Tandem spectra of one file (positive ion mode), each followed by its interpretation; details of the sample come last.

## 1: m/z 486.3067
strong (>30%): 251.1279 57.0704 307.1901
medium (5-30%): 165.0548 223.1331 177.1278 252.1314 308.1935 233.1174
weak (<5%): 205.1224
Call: C25H44NO8+; most likely C25H40O8 as [M+NH4]+. No structure assigned. Estimated probability 0.91. Eluted at 276 s.
Fragment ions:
57.0704 = C4H9+
165.0548 = C9H9O3+
177.1278 = C12H17O+
205.1224 = C13H17O2+
223.1331 = C13H19O3+
233.1174 = C14H17O3+
251.1279 = C14H19O4+
307.1901 = C18H27O4+

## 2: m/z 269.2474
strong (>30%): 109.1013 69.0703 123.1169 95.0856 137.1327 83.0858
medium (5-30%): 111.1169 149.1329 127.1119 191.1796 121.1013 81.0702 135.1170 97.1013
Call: C17H33O2+; most likely C17H32O2 as [M+H]+. No structure assigned. Estimated probability 0.86. Eluted at 276 s.
Ranked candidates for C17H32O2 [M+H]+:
16% CC(O)CC1C(C)(O)CCC2C(C)(C)CCCC21C
84% something else
Fragment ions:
69.0703 = C5H9+
81.0702 = C6H9+
83.0858 = C6H11+
95.0856 = C7H11+
97.1013 = C7H13+
109.1013 = C8H13+
111.1169 = C8H15+
121.1013 = C9H13+
123.1169 = C9H15+
127.1119 = C8H15O+
135.1170 = C10H15+
137.1327 = C10H17+
191.1796 = C14H23+

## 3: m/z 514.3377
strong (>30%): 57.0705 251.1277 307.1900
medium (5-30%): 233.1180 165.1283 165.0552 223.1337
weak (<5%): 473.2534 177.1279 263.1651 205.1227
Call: C27H48NO8+; most likely C27H44O8 as [M+NH4]+. No structure assigned. Estimated probability 0.91. Eluted at 276 s.
Fragment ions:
57.0705 = C4H9+
165.0552 = C9H9O3+
165.1283 = C11H17O+
177.1279 = C12H17O+
205.1227 = C13H17O2+
223.1337 = C13H19O3+
233.1180 = C14H17O3+
251.1277 = C14H19O4+
263.1651 = C16H23O3+
307.1900 = C18H27O4+

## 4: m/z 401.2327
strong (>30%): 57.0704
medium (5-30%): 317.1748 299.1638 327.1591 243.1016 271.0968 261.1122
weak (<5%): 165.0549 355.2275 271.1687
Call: The ion is C24H33O5+. Estimated probability 1.00. Eluted at 279 s.
Fragment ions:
57.0704 = C4H9+
165.0549 = C9H9O3+
243.1016 = C15H15O3+
261.1122 = C15H17O4+
271.0968 = C16H15O4+
271.1687 = C18H23O2+
299.1638 = C19H23O3+
317.1748 = C19H25O4+
327.1591 = C20H23O4+
355.2275 = C23H31O3+

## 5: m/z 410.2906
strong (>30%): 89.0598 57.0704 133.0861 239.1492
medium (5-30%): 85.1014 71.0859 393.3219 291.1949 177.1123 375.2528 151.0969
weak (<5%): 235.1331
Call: C23H40NO5+; most likely C23H36O5 as [M+NH4]+. No structure assigned. Estimated probability 0.93. Eluted at 279 s.
Fragment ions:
57.0704 = C4H9+
71.0859 = C5H11+
85.1014 = C6H13+
151.0969 = C6H15O4+
235.1331 = C14H19O3+
291.1949 = C18H27O3+
375.2528 = C23H35O4+

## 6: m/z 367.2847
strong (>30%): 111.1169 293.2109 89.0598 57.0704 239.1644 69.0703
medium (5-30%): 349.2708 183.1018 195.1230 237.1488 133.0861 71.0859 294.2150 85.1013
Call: C22H39O4+; most likely C22H38O4 as [M+H]+. No structure assigned. Estimated probability 0.95. Eluted at 280 s.
Fragment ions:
57.0704 = C4H9+
69.0703 = C5H9+
71.0859 = C5H11+
85.1013 = C6H13+
111.1169 = C8H15+
183.1018 = C10H15O3+
237.1488 = C14H21O3+
239.1644 = C14H23O3+
293.2109 = C18H29O3+

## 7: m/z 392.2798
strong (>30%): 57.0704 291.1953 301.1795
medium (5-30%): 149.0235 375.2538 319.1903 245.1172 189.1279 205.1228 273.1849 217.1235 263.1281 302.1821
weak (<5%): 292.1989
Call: C23H38NO4+; most likely C23H34O4 as [M+NH4]+. No structure assigned. Estimated probability 0.90. Eluted at 282 s.
Fragment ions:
57.0704 = C4H9+
149.0235 = C8H5O3+
189.1279 = C13H17O+
205.1228 = C13H17O2+
217.1235 = C14H17O2+
263.1281 = C15H19O4+
273.1849 = C18H25O2+
291.1953 = C18H27O3+
319.1903 = C19H27O4+
375.2538 = C23H35O4+

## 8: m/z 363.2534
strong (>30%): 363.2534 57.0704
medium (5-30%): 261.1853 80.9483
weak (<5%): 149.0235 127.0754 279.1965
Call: The ion is C22H35O4+. Estimated probability 1.00. Eluted at 282 s.
Fragment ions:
57.0704 = C4H9+
127.0754 = C7H11O2+
149.0235 = C8H5O3+
261.1853 = C17H25O2+
279.1965 = C17H27O3+
363.2534 = C22H35O4+ (precursor)

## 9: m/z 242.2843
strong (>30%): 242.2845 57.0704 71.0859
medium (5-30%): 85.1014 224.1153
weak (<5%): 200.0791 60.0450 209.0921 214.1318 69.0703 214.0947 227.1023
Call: The ion is C16H36N+. Likely class: Organonitrogen compounds. Estimated probability 1.00. Eluted at 282 s.
Fragment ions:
57.0704 = C4H9+
69.0703 = C5H9+
71.0859 = C5H11+
85.1014 = C6H13+
242.2845 = C16H36N+ (precursor)

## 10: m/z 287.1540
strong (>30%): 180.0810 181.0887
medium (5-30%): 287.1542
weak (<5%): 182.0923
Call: C20H19N2+; most likely C20H18N2 as [M+H]+. No structure assigned. Estimated probability 0.72. Eluted at 283 s.
Fragment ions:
180.0810 = C13H10N+
181.0887 = C13H11N+•
287.1542 = C20H19N2+ (precursor)

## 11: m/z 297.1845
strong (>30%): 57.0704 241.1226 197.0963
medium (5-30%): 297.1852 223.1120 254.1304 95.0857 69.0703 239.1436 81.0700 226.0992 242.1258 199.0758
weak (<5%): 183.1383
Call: Ion formula probably C20H25O2+. Estimated probability 0.84. Eluted at 283 s.
Fragment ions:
57.0704 = C4H9+
69.0703 = C5H9+
81.0700 = C6H9+
95.0857 = C7H11+
183.1383 = C11H19O2+
197.0963 = C14H13O+
199.0758 = C13H11O2+
223.1120 = C16H15O+
239.1436 = C17H19O+
241.1226 = C16H17O2+
297.1852 = C20H25O2+ (precursor)

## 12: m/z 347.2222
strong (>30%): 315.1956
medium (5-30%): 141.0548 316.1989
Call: C21H31O4+; most likely C21H30O4 as [M+H]+. No structure assigned. Estimated probability 0.93. Eluted at 283 s.
Fragment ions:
141.0548 = C7H9O3+
315.1956 = C20H27O3+

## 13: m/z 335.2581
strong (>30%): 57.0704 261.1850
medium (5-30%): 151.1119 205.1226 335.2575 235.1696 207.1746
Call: The ion is C21H35O3+. Estimated probability 1.00. Eluted at 284 s.
Fragment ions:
57.0704 = C4H9+
151.1119 = C10H15O+
205.1226 = C13H17O2+
207.1746 = C14H23O+
235.1696 = C15H23O2+
261.1850 = C17H25O2+
335.2575 = C21H35O3+ (precursor)

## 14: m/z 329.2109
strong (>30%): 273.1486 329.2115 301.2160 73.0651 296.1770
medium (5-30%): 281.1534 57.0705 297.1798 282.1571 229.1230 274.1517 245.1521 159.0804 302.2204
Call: The ion is C21H29O3+. Estimated probability 1.00. Eluted at 285 s.
Fragment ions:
57.0705 = C4H9+
73.0651 = C4H9O+
159.0804 = C11H11O+
229.1230 = C15H17O2+
273.1486 = C17H21O3+
281.1534 = C19H21O2+
296.1770 = C20H24O2+•
301.2160 = C20H29O2+
329.2115 = C21H29O3+ (precursor)

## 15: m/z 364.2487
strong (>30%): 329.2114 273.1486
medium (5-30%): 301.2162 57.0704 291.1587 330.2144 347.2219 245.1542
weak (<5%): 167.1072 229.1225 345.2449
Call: C21H34NO4+; most likely C21H30O4 as [M+NH4]+. No structure assigned. Estimated probability 0.99. Eluted at 285 s.
Fragment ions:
57.0704 = C4H9+
167.1072 = C10H15O2+
245.1542 = C16H21O2+
291.1587 = C17H23O4+
301.2162 = C20H29O2+
329.2114 = C21H29O3+
347.2219 = C21H31O4+

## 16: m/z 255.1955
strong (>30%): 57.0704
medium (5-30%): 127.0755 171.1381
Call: The ion is C15H27O3+. Estimated probability 0.99. Eluted at 286 s.
Fragment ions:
57.0704 = C4H9+
127.0755 = C7H11O2+
171.1381 = C10H19O2+

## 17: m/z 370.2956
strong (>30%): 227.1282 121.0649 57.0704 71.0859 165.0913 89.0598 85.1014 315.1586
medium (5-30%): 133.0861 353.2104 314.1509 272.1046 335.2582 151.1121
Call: C21H40NO4+; most likely C21H36O4 as [M+NH4]+. No structure assigned. Likely class: Phenol ethers. Estimated probability 0.94. Eluted at 286 s.
Ranked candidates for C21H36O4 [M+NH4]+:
30% CCCCCCC(C)(C)c1ccc(OCCOCCOCCO)cc1
70% something else
Fragment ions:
57.0704 = C4H9+
71.0859 = C5H11+
85.1014 = C6H13+
121.0649 = C8H9O+
151.1121 = C10H15O+
165.0913 = C10H13O2+
227.1282 = C12H19O4+
335.2582 = C21H35O3+

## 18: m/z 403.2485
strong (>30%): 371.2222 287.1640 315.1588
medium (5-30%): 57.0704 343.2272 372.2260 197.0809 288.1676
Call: C24H35O5+; most likely C24H34O5 as [M+H]+. No structure assigned. Estimated probability 0.94. Eluted at 291 s.
Fragment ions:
57.0704 = C4H9+
197.0809 = C10H13O4+
287.1640 = C18H23O3+
315.1588 = C19H23O4+
343.2272 = C22H31O3+
371.2222 = C23H31O4+

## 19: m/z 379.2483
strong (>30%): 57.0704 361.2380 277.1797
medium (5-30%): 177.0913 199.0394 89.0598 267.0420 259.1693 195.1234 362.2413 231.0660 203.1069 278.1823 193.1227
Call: The ion is C22H35O5+. Estimated probability 1.00. Eluted at 291 s.
Fragment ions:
57.0704 = C4H9+
177.0913 = C11H13O2+
193.1227 = C12H17O2+
195.1234 = C8H19O5+
203.1069 = C13H15O2+
259.1693 = C17H23O2+
277.1797 = C17H25O3+
361.2380 = C22H33O4+

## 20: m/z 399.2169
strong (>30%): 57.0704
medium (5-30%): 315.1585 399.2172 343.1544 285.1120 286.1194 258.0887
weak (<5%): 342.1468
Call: The ion is C24H31O5+. Estimated probability 0.99. Eluted at 292 s.
Fragment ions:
57.0704 = C4H9+
285.1120 = C17H17O4+
315.1585 = C19H23O4+
343.1544 = C20H23O5+
399.2172 = C24H31O5+ (precursor)

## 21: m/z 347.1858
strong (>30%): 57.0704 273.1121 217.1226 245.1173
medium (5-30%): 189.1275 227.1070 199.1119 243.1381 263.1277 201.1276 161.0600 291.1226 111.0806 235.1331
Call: The ion is C20H27O5+. Estimated probability 1.00. Eluted at 294 s.
Fragment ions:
57.0704 = C4H9+
111.0806 = C7H11O+
161.0600 = C10H9O2+
189.1275 = C13H17O+
199.1119 = C14H15O+
201.1276 = C14H17O+
217.1226 = C14H17O2+
227.1070 = C15H15O2+
235.1331 = C14H19O3+
243.1381 = C16H19O2+
245.1173 = C15H17O3+
263.1277 = C15H19O4+
273.1121 = C16H17O4+
291.1226 = C16H19O5+

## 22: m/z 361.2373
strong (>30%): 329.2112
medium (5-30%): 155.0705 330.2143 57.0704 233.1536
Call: C22H33O4+; most likely C22H32O4 as [M+H]+. No structure assigned. Estimated probability 0.98. Eluted at 295 s.
Fragment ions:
57.0704 = C4H9+
155.0705 = C8H11O3+
233.1536 = C15H21O2+
329.2112 = C21H29O3+

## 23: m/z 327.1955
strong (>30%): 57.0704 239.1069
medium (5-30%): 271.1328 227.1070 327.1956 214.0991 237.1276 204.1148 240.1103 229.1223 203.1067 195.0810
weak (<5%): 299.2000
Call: The ion is C21H27O3+. Estimated probability 1.00. Eluted at 295 s.
Fragment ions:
57.0704 = C4H9+
195.0810 = C14H11O+
203.1067 = C13H15O2+
214.0991 = C14H14O2+•
227.1070 = C15H15O2+
229.1223 = C15H17O2+
237.1276 = C17H17O+
239.1069 = C16H15O2+
271.1328 = C17H19O3+
299.2000 = C20H27O2+
327.1956 = C21H27O3+ (precursor)

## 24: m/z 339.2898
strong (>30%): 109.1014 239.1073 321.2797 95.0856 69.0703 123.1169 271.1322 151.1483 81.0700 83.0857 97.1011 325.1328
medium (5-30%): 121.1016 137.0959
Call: The ion is C21H39O3+. Estimated probability 1.00. Eluted at 296 s.
Fragment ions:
69.0703 = C5H9+
81.0700 = C6H9+
83.0857 = C6H11+
95.0856 = C7H11+
97.1011 = C7H13+
109.1014 = C8H13+
121.1016 = C9H13+
123.1169 = C9H15+
137.0959 = C9H13O+
151.1483 = C11H19+
321.2797 = C21H37O2+

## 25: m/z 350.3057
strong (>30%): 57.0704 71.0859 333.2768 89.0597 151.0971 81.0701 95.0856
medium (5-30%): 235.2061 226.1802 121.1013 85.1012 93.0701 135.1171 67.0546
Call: The ion is C22H40NO2+. Estimated probability 1.00. Eluted at 297 s.
Fragment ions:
57.0704 = C4H9+
67.0546 = C5H7+
71.0859 = C5H11+
81.0701 = C6H9+
85.1012 = C6H13+
93.0701 = C7H9+
95.0856 = C7H11+
121.1013 = C9H13+
135.1171 = C10H15+
226.1802 = C13H24NO2+
235.2061 = C16H27O+

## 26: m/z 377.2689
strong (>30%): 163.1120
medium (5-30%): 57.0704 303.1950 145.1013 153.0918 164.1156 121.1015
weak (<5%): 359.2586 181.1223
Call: The ion is C23H37O4+. Estimated probability 0.99. Eluted at 298 s.
Fragment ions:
57.0704 = C4H9+
121.1015 = C9H13+
145.1013 = C11H13+
153.0918 = C9H13O2+
163.1120 = C11H15O+
181.1223 = C11H17O2+
303.1950 = C19H27O3+
359.2586 = C23H35O3+

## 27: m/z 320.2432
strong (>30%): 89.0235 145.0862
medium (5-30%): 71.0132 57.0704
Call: The ion is C16H34NO5+. Estimated probability 0.99. Eluted at 299 s.
Fragment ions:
57.0704 = C4H9+
71.0132 = C3H3O2+
89.0235 = C3H5O3+
145.0862 = C7H13O3+

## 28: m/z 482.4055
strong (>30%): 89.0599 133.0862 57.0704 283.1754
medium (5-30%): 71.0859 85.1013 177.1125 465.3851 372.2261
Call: C25H56NO7+; most likely C25H52O7 as [M+NH4]+. No structure assigned. Likely class: Organooxygen compounds. Estimated probability 0.99. Eluted at 301 s.
Ranked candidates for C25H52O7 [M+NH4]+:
30% CCCCCCCCCCCCCOCCOCCOCCOCCOCCOCCO
11% CC(C)CCCCCCCCCCOCCOCCOCCOCCOCCOCCO
59% something else
Fragment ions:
57.0704 = C4H9+
71.0859 = C5H11+
85.1013 = C6H13+
283.1754 = C12H27O7+

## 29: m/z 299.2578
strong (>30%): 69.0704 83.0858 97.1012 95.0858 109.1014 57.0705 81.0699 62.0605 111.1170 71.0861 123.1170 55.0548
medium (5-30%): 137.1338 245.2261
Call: The ion is C18H35O3+. Estimated probability 1.00. Eluted at 302 s.
Fragment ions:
55.0548 = C4H7+
57.0705 = C4H9+
69.0704 = C5H9+
71.0861 = C5H11+
81.0699 = C6H9+
83.0858 = C6H11+
95.0858 = C7H11+
97.1012 = C7H13+
109.1014 = C8H13+
111.1170 = C8H15+
123.1170 = C9H15+
245.2261 = C18H29+

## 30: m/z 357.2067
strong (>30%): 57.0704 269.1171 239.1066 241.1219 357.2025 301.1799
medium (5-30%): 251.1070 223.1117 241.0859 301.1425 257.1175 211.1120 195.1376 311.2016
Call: The ion is C22H29O4+. Estimated probability 1.00. Eluted at 303 s.
Fragment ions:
57.0704 = C4H9+
195.1376 = C12H19O2+
211.1120 = C15H15O+
223.1117 = C16H15O+
239.1066 = C16H15O2+
241.0859 = C15H13O3+
241.1219 = C16H17O2+
257.1175 = C16H17O3+
269.1171 = C17H17O3+
301.1425 = C18H21O4+
301.1799 = C19H25O3+
311.2016 = C21H27O2+
357.2025 = C22H29O4+ (precursor)

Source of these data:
Source given for the study: environmental samples
Mass spectrometer: Q Exactive
Preparation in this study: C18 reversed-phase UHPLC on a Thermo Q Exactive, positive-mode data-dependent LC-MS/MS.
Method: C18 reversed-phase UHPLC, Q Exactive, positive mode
Data set: EMP 500 Metabolomics
MassIVE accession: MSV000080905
